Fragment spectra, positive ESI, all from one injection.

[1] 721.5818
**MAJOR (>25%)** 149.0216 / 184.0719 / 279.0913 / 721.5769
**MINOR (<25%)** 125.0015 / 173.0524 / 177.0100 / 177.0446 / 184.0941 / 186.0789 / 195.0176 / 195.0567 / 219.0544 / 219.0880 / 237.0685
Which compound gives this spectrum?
No confident match or formula. Eluted at 340 s.

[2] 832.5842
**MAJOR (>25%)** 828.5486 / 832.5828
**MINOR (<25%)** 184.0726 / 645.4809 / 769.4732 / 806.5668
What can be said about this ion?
Fragments are those of a phosphatidylcholine. Mass fits PC 40:7, C48H82NO8P, as [M+H]+. Only the total of carbons and double bonds is known. Eluted at 376 s.
Fragment ions: m/z 184.0726 C5H15NO4P+ | m/z 645.4809 C36H70O7P+ | m/z 806.5668 C46H81NO8P+ | m/z 832.5828 C48H83NO8P+ precursor

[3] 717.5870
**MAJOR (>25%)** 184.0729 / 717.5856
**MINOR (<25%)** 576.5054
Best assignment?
SM 35:1;O2, C40H81N2O6P, [M+H]+; sphingomyelin by its class-specific fragments. Eluted at 387 s.
Fragment ions: m/z 184.0729 C5H15NO4P+ | m/z 717.5856 C40H82N2O6P+ precursor

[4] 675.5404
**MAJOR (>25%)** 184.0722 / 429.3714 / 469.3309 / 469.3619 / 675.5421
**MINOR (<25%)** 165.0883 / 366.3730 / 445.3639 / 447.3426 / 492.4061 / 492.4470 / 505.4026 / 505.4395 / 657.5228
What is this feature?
Fragments are those of a sphingomyelin. Mass fits SM 32:1;O2, C37H75N2O6P, as [M+H]+. Eluted at 333 s.
Fragment ions: m/z 184.0722 C5H15NO4P+ | m/z 366.3730 C24H48NO+ | m/z 505.4026 C28H58O5P+ | m/z 505.4395 C29H62O4P+ | m/z 675.5421 C37H76N2O6P+ precursor

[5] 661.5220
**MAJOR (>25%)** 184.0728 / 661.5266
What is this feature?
Ion C36H74N2O6P+, likely [M+H]+ of C36H73N2O6P; structure open. Eluted at 292 s.
Fragment ions: m/z 184.0728 C5H15NO4P+ | m/z 661.5266 C36H74N2O6P+ precursor

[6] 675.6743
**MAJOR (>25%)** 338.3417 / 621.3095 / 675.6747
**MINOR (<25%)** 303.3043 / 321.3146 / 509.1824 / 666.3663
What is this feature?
Composition C44H87N2O2+; not identified further. Eluted at 281 s.
Fragment ions: m/z 321.3146 C22H41O+ | m/z 338.3417 C22H44NO+ | m/z 675.6747 C44H87N2O2+ precursor

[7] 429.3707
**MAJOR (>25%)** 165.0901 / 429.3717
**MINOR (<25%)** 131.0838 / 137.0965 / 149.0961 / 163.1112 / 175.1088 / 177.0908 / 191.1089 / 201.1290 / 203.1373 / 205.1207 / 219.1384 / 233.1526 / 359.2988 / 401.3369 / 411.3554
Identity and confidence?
Composition C29H49O2+; not identified further. Eluted at 345 s.
Fragment ions: m/z 137.0965 C9H13O+ | m/z 149.0961 C10H13O+ | m/z 163.1112 C11H15O+ | m/z 165.0901 C10H13O2+ | m/z 177.0908 C11H13O2+ | m/z 205.1207 C13H17O2+ | m/z 219.1384 C14H19O2+ | m/z 233.1526 C15H21O2+ | m/z 429.3717 C29H49O2+ precursor
Possible structures for C29H48O2 [M+H]+ (probability): 0.26 Cc1c(C)c2c(c(C)c1O)CCC(C)(C=CCC(C)CCCC(C)CCCC(C)C)O2 | 0.74 none of these

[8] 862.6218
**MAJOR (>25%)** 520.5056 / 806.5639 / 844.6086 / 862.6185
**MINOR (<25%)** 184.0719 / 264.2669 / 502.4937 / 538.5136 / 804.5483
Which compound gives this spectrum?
Ion C46H88NO13+, likely [M+H]+ of C46H87NO13; structure open. Eluted at 355 s.
Fragment ions: m/z 184.0719 C9H12O4+• | m/z 264.2669 C18H34N+ | m/z 520.5056 C34H66NO2+ | m/z 804.5483 C42H78NO13+ | m/z 806.5639 C42H80NO13+ | m/z 844.6086 C46H86NO12+ | m/z 862.6185 C46H88NO13+ precursor

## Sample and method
Species: Homo sapiens
Study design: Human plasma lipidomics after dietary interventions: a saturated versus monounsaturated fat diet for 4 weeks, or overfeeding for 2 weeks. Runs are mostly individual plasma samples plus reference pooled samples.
Material: plasma
Study: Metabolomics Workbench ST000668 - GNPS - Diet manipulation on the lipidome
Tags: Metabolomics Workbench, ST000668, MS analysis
